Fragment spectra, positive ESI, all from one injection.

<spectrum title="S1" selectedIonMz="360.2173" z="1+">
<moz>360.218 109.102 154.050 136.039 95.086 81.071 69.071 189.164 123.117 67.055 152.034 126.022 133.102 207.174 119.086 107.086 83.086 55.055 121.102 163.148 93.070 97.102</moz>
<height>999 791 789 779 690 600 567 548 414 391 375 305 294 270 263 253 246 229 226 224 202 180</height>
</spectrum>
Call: Tentative composition C21H30NO4+. (p = 0.83). It comes off at 329 s.
Peaks:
  55.055 C4H7+
  67.055 C5H7+
  69.071 C5H9+
  81.071 C6H9+
  83.086 C6H11+
  93.070 C7H9+
  95.086 C7H11+
  97.102 C7H13+
  107.086 C8H11+
  109.102 C8H13+
  119.086 C9H11+
  121.102 C9H13+
  123.117 C9H15+
  133.102 C10H13+
  136.039 C7H6NO2+
  152.034 C7H6NO3+
  154.050 C7H8NO3+
  163.148 C12H19+
  189.164 C14H21+
  207.174 C14H23O+
  360.218 C21H30NO4+ (precursor)

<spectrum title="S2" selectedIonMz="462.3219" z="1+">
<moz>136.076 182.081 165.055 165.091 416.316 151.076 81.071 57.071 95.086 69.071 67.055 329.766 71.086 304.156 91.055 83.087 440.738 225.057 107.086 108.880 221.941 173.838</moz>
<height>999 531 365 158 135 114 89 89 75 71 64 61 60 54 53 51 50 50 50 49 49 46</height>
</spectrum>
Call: Composition C27H44NO5+; not identified further. Likely class: Carboxylic acids and derivatives. (p = 1.00). It comes off at 329 s.
Peaks:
  57.071 C4H9+
  67.055 C5H7+
  69.071 C5H9+
  71.086 C5H11+
  81.071 C6H9+
  83.087 C6H11+
  91.055 C7H7+
  95.086 C7H11+
  107.086 C8H11+
  136.076 C8H10NO+
  151.076 C9H11O2+
  165.055 C9H9O3+
  165.091 C10H13O2+
  182.081 C9H12NO3+
  304.156 C17H22NO4+
  416.316 C26H42NO3+

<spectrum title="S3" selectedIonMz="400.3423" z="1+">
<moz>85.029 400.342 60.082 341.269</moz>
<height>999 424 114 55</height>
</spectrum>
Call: Composition C23H46NO4+; not identified further. Likely class: Fatty Acyls. (p = 1.00). It comes off at 330 s.
Peaks:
  60.082 C3H10N+
  85.029 C4H5O2+
  341.269 C20H37O4+
  400.342 C23H46NO4+ (precursor)

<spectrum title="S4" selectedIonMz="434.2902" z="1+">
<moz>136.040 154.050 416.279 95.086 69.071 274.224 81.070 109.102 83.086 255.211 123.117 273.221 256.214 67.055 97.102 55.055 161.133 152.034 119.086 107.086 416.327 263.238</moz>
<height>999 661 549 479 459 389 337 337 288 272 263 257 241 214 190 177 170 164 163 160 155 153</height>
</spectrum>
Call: Composition C25H40NO5+; not identified further. Likely class: Benzene and substituted derivatives. (p = 1.00). It comes off at 330 s.
Peaks:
  55.055 C4H7+
  67.055 C5H7+
  69.071 C5H9+
  81.070 C6H9+
  83.086 C6H11+
  95.086 C7H11+
  97.102 C7H13+
  107.086 C8H11+
  109.102 C8H13+
  119.086 C9H11+
  123.117 C9H15+
  136.040 C7H6NO2+
  152.034 C7H6NO3+
  154.050 C7H8NO3+
  161.133 C12H17+
  255.211 C19H27+
  263.238 C18H31O+
  273.221 C19H29O+
  416.279 C25H38NO4+

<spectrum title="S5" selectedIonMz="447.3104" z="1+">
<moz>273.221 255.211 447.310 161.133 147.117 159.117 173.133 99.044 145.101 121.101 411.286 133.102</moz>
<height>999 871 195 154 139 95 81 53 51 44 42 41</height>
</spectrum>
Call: Composition C27H43O5+; not identified further. Likely class: Steroids and steroid derivatives. (p = 1.00). It comes off at 331 s.
Peaks:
  99.044 C5H7O2+
  121.101 C9H13+
  133.102 C10H13+
  145.101 C11H13+
  147.117 C11H15+
  159.117 C12H15+
  161.133 C12H17+
  173.133 C13H17+
  255.211 C19H27+
  273.221 C19H29O+
  447.310 C27H43O5+ (precursor)

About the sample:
Sample origin: Homo sapiens
MS platform: Q Exactive
Time: visit T3
Extract: methanol-water (1:1)
Clinical group: rheumatoid arthritis
Method: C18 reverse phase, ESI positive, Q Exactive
Treatment: anti-inflammatory diet
Material: feces
Title: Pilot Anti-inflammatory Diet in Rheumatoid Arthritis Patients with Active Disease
